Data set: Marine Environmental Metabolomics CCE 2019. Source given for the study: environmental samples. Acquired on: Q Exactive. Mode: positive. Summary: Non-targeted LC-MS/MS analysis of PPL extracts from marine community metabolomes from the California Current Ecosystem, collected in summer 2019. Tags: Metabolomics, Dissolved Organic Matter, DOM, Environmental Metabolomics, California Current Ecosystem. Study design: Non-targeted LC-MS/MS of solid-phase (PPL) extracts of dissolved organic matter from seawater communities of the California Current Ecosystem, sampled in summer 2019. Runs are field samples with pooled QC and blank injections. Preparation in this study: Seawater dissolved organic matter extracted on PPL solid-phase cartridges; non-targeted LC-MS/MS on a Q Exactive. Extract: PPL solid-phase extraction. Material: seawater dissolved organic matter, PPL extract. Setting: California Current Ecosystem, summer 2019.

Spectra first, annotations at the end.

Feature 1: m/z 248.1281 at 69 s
83.0497=21 (C5H7O+)
84.0447=13 (C4H6NO+)
110.0607=10 (C6H8NO+)
111.0441=33 (C6H7O2+)
114.0914=11 (C6H12NO+)
126.0552=13 (C6H8NO2+)
128.0708=20 (C6H10NO2+)
132.0810=10 (C9H10N+)
138.0551=27 (C7H8NO2+)
141.0546=13 (C7H9O3+)
142.0858=11 (C7H12NO2+)
152.0706=10 (C8H10NO2+ loss of C6H8O)
156.0655=20 (C7H10NO3+ loss of C7H8)
160.0754=15 (C10H10NO+ loss of C4H8O2)
167.0707=16 (C9H11O3+ loss of C5H7N)
168.0666=11 (C8H10NO3+ loss of C6H8)
170.0816=24 (C8H12NO3+ loss of C6H6)
188.0928=10
188.1074=12 (C12H14NO+ loss of C2H4O2)
198.0758=22
202.0859=17
202.1235=15 (C13H16NO+ loss of CH2O2)
216.0867=20
220.0969=16 (C12H14NO3+ loss of C2H4)
224.9284=16
230.0811=37
230.1190=48 (C14H16NO2+ loss of H2O)
248.1284=1000 (C14H18NO3+ precursor)
Feature 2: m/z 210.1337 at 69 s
75.0447=91 (C3H7O2+)
83.0497=336 (C5H7O+)
85.0290=1000 (C4H5O2+)
85.0654=221 (C5H9O+)
87.0447=804 (C4H7O2+)
89.0602=45 (C4H9O2+)
97.0652=74 (C6H9O+)
99.0446=472 (C5H7O2+)
101.0238=191 (C4H5O3+)
101.0602=173 (C5H9O2+)
111.0444=201 (C6H7O2+ loss of C2H13NO3)
113.0602=73 (C6H9O2+ loss of C2H11NO3)
115.0393=82 (C5H7O3+ loss of C3H13NO2)
115.0755=128 (C6H11O2+ loss of C2H9NO3)
129.0548=187 (C6H9O3+ loss of C2H11NO2)
133.0498=89 (C5H9O4+ loss of C3H11NO)
143.0338=156
143.0703=319 (C7H11O3+ loss of CH9NO2)
150.0552=47
161.0448=83
161.0809=327 (C7H13O4+ loss of CH7NO)
164.0706=65
164.1070=45
178.0859=68
182.0812=64
192.0645=106
192.1010=114
192.1386=49
Feature 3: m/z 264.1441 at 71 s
83.0498=464 (C5H7O+)
84.0450=354 (C4H6NO+)
85.0289=319 (C4H5O2+)
86.0607=229 (C4H8NO+)
88.0763=109 (C4H10NO+)
95.0497=118 (C6H7O+)
96.0452=105 (C5H6NO+)
98.0605=120 (C5H8NO+)
104.0710=403 (C4H10NO2+)
109.0292=105 (C6H5O2+)
110.0607=233 (C6H8NO+)
111.0445=662 (C6H7O2+)
112.0763=124 (C6H10NO+)
126.0551=508 (C6H8NO2+)
128.0708=531 (C6H10NO2+)
129.0546=344 (C6H9O3+)
130.0867=113 (C6H12NO2+)
138.0552=130 (C7H8NO2+)
144.0655=655 (C6H10NO3+)
146.0806=191
155.0340=110
158.0603=111
196.0968=233 (C10H14NO3+ loss of CH8O3)
214.1074=431 (C10H16NO4+ loss of CH6O2)
218.1168=212
232.1179=1000 (C10H18NO5+ loss of CH4O)
246.1108=453
246.1498=127
Feature 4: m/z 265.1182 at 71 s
83.0498=43 (C5H7O+)
84.0451=45 (C4H6NO+)
85.0291=33 (C4H5O2+)
97.0289=23 (C5H5O2+)
110.0604=43 (C6H8NO+)
111.0443=105 (C6H7O2+)
126.0552=100 (C6H8NO2+)
127.0393=31 (C6H7O3+)
128.0706=151 (C6H10NO2+)
152.0713=24 (C8H10NO2+)
159.0805=24 (C11H11O+)
170.0812=458 (C8H12NO3+ loss of C5H5NO)
188.0918=339 (C8H14NO4+ loss of C5H3N)
190.1225=26 (C12H16NO+ loss of CHNO3)
201.0914=25
202.0863=24 (C12H12NO2+ loss of CH5NO2)
203.1187=27 (C12H15N2O+ loss of CH2O3)
204.1022=33 (C12H14NO2+ loss of CH3NO2)
219.1135=44 (C12H15N2O2+ loss of CH2O2)
220.1180=34
221.1291=30 (C12H17N2O2+ loss of CO2)
229.0979=31 (C13H13N2O2+ loss of 2 H2O)
233.1227=28
247.0699=23
247.1082=334 (C13H15N2O3+ loss of H2O)
247.1424=49
248.0925=41 (C13H14NO4+ loss of NH3)
265.1194=1000 (C13H17N2O4+ precursor)
Feature 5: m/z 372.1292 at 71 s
83.0498=184 (C5H7O+)
85.0291=630 (C4H5O2+)
86.0971=222 (C5H12N+)
87.0447=369 (C4H7O2+)
97.0290=221 (C5H5O2+)
99.0445=235 (C5H7O2+)
101.0605=135 (C5H9O2+)
104.1076=1000 (C5H14NO+)
111.0444=227 (C6H7O2+)
115.0394=171 (C5H7O3+)
127.0392=352 (C6H7O3+)
129.0553=143 (C6H9O3+)
141.0549=152 (C7H9O3+)
145.0498=144 (C6H9O4+)
155.0343=452 (C7H7O4+)
177.0760=168 (C7H13O5+)
184.0736=870 (C9H12O4+•)
201.0909=133 (C13H13O2+)
263.0914=156 (C14H15O5+)
273.0764=169 (C15H13O5+ loss of CH9NO4)
291.0851=316
308.1139=134 (C15H18NO6+ loss of CH2O2 + H2O)
309.0974=280 (C15H17O7+ loss of CH5NO2)
319.0824=259 (C16H15O7+ loss of 2 H2O + NH3)
337.0940=495 (C16H17O8+ loss of H2O + NH3)
337.1298=140
354.1179=168
355.1028=412 (C16H19O9+ loss of NH3)

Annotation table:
1 (248.1281): Composition C14H18NO3+; not identified further. Confidence 0.99.
2 (210.1337): C8H20NO5+; most likely C8H16O5 as [M+NH4]+. No structure assigned. Likely class: Organooxygen compounds. Confidence 0.98.
3 (264.1441): C11H22NO6+; most likely C11H21NO6 as [M+H]+. No structure assigned. Likely class: Organooxygen compounds. Confidence 0.96.
4 (265.1182): Composition C13H17N2O4+; not identified further.
5 (372.1292): Precursor ion composition C16H22NO9+; no structure assigned.
